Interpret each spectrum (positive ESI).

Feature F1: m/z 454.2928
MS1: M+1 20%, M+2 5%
mz[57.0702]=8 (C4H9+)
mz[62.0601]=8 (C2H8NO+)
mz[72.0447]=28 (C3H6NO+)
mz[85.0285]=8 (C4H5O2+)
mz[104.1070]=10 (C5H14NO+)
mz[107.0495]=9 (C7H7O+)
mz[159.0768]=100
mz[163.1119]=6 (C11H15O+)
mz[184.0742]=6 (C5H15NO4P+)
mz[219.1741]=13 (C15H23O+)
mz[304.2073]=5
mz[307.1287]=7
mz[313.2744]=67 (C19H37O3+)
mz[325.1401]=52
Annotation: Level 4: C21H45NO7P+. RT = 160 s Collision energy 40.

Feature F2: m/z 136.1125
mz[80.0496]=11 (C5H6N+)
mz[92.0498]=69 (C6H6N+)
mz[108.0447]=21
mz[109.0106]=26
mz[121.0889]=100 (C8H11N+•)
mz[136.1125]=88 (C9H14N+ (precursor))
Annotation: Composition C9H14N+; not identified further. (p = 1.00). RT = 161 s Collision energy 40.

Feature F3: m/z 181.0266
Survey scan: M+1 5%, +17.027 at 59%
mz[55.0546]=7 (C4H7+)
mz[65.0388]=2 (C5H5+)
mz[71.0494]=6 (C4H7O+)
mz[83.0494]=18 (C5H7O+)
mz[96.0449]=1
mz[98.9845]=10 (H4O4P+)
mz[107.0494]=1
mz[121.1014]=1
mz[123.0807]=3
mz[124.0394]=1
mz[135.0555]=2
mz[135.0810]=5
mz[151.0159]=4 (C4H8O4P+)
mz[181.0265]=100 (C5H10O5P+ (precursor))
Annotation: Composition C5H10O5P+; not identified further. (p = 0.96). RT = 161 s Collision energy 40.
Candidates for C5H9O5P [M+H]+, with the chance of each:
  O=P12OCC(CO)(CO1)CO2 0.31
  O=P1(O)OCC2(COC2)CO1 (in silico) 0.06
  other 0.63

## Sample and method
Acquired on: Thermo Q Exactive HF-X Orbitrap
Preparation in this study: Serum extracted with 10 volumes ice-cold 80% methanol with 13C6-hippuric acid internal standard; HILIC (SeQuant ZIC-pHILIC) LC-MS on Q Exactive HF-X, full MS with polarity switching; pooled QC with data-dependent MS/MS.
Run type: pooled QC
Method: positive ion data-dependent MS/MS
This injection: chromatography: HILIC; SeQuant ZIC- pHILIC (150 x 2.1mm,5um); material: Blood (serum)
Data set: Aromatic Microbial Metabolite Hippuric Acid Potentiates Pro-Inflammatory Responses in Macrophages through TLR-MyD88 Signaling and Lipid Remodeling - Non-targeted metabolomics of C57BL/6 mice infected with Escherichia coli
